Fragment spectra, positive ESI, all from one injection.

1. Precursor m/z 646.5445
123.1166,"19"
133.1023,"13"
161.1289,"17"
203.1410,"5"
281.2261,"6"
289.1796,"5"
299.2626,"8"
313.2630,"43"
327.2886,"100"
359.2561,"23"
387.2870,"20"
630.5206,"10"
Tentative composition C40H72NO5+. RT 399 s.
Peak formulas, by exact mass: m/z 630.5206 C40H70O5+•; m/z 387.2870 C25H39O3+; m/z 359.2561 C23H35O3+; m/z 327.2886 C20H39O3+; m/z 289.1796 C18H25O3+; m/z 281.2261 C21H29+; m/z 123.1166 C9H15+

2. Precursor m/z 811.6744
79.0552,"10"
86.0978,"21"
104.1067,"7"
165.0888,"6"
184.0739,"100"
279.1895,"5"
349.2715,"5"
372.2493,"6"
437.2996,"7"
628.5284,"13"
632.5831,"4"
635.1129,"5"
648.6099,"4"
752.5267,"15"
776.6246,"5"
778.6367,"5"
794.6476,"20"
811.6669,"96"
Level 3: SM 42:3;O2 | C47H91N2O6P | [M+H]+. RT 415 s.
Peak formulas, by exact mass: m/z 811.6669 precursor; m/z 648.6099 C45H78NO+; m/z 372.2493 C16H39NO6P+; m/z 184.0739 C5H15NO4P+; m/z 104.1067 C5H14NO+; m/z 79.0552 C6H7+

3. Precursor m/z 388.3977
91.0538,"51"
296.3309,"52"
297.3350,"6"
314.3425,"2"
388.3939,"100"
[M]+ of C27H50N: N-Benzyldimethylstearyl ammonium, CCCCCCCCCCCCCCCCCC[N+](C)(C)Cc1ccccc1, or an isomer much like it. Likely class: Benzene and substituted derivatives. Confidence 0.96. RT 262 s.
Peak formulas, by exact mass: m/z 388.3939 precursor; m/z 296.3309 C20H42N+; m/z 91.0538 C7H7+
Possible structures for C27H50N [M]+ (probability): N-Benzyldimethylstearyl ammonium, CCCCCCCCCCCCCCCCCC[N+](C)(C)Cc1ccccc1 0.96; none of these 0.04

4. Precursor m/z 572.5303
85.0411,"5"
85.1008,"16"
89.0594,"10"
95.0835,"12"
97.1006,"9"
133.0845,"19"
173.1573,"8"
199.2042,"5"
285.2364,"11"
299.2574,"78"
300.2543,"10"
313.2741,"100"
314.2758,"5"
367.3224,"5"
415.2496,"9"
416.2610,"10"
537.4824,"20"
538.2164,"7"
Fragments are those of a diacylglycerol. Mass fits DG 15:0_16:0, C34H66O5, as [M+NH4]+. RT 408 s.
Peak formulas, by exact mass: m/z 313.2741 C19H37O3+; m/z 300.2543 C17H34NO3+; m/z 299.2574 C18H35O3+; m/z 199.2042 C13H27O+; m/z 97.1006 C7H13+; m/z 85.1008 C6H13+

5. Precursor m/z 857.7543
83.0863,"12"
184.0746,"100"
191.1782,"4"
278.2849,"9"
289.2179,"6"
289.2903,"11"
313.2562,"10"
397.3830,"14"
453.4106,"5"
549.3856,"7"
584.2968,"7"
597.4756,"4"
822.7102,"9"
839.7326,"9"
Fragments are those of a sphingomyelin. Mass fits SM 45:1;O2, C50H101N2O6P, as [M+H]+. RT 449 s.
Peak formulas, by exact mass: m/z 839.7326 C50H100N2O5P+; m/z 822.7102 C50H97NO5P+; m/z 453.4106 C32H53O+; m/z 397.3830 C29H49+; m/z 289.2903 C21H37+; m/z 278.2849 C19H36N+; m/z 184.0746 C12H10NO+; m/z 83.0863 C6H11+

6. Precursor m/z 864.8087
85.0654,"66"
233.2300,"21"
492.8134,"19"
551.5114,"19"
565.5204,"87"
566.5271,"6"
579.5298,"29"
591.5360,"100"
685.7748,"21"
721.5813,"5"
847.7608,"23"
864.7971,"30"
Ion C54H106NO6+, likely [M+NH4]+ of C54H102O6; structure open. Likely class: Glycerolipids. Confidence 0.97. RT 596 s.
Peak formulas, by exact mass: m/z 864.7971 precursor; m/z 591.5360 C38H71O4+; m/z 565.5204 C36H69O4+; m/z 85.0654 C5H9O+

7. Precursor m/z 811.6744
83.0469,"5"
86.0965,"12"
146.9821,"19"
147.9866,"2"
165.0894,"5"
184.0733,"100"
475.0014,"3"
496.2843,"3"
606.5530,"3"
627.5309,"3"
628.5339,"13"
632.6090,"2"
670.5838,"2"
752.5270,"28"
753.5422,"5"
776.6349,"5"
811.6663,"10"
[M+H]+ of SM 42:3;O2, C47H91N2O6P. Confidence 0.93. RT 415 s.
Peak formulas, by exact mass: m/z 811.6663 precursor; m/z 776.6349 C47H87NO5P+; m/z 184.0733 C5H15NO4P+; m/z 86.0965 C5H12N+

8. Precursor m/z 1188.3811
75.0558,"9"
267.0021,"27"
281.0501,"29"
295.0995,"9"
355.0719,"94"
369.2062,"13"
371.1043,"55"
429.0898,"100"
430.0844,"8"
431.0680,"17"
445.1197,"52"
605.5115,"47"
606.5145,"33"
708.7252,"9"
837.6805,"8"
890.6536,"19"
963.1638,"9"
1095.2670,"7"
No annotation. RT 423 s.

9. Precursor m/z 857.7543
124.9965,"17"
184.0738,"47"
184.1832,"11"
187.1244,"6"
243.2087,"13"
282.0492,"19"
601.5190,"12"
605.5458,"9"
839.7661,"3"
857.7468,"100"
sphingomyelin; SM 45:1;O2; C50H101N2O6P; [M+H]+. RT 449 s.
Peak formulas, by exact mass: m/z 857.7468 precursor; m/z 184.0738 C5H15NO4P+

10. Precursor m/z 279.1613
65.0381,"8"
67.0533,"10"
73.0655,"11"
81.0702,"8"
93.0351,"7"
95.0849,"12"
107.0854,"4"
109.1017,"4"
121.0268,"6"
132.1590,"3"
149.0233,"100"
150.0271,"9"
Tentative: Dibutyl phthalate (C16H22O4, [M+H]+), c1ccc(C(=O)OCCCC)c(C(=O)OCCCC)c1, or a close isomer. Could also be Diisobutyl phthalate (CC(C)COC(=O)c1ccccc1C(=O)OCC(C)C). Belongs to Benzenoids > Benzene and substituted derivatives. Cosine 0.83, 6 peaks. RT 186 s.
Peak formulas, by exact mass: m/z 149.0233 C8H5O3+; m/z 109.1017 C8H13+; m/z 95.0849 C7H11+; m/z 81.0702 C6H9+; m/z 67.0533 C5H7+

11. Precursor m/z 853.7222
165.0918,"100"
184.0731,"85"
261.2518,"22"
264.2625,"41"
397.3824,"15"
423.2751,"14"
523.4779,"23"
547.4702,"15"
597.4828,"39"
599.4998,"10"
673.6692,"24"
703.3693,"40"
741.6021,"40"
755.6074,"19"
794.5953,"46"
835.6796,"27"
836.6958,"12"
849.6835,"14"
Level 4: C50H98N2O6P+. RT 433 s.
Peak formulas, by exact mass: m/z 835.6796 C50H94NO6P+•; m/z 755.6074 C43H84N2O6P+; m/z 397.3824 C29H49+; m/z 261.2518 C14H33N2O2+; m/z 184.0731 C5H15NO4P+; m/z 165.0918 C10H13O2+

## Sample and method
Mass spectrometer: 6560 Q-TOF LC/MS
Study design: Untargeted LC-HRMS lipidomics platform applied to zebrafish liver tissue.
Run type: pooled QC
Study: Lipidomics of zebrafish liver tissues
Accession: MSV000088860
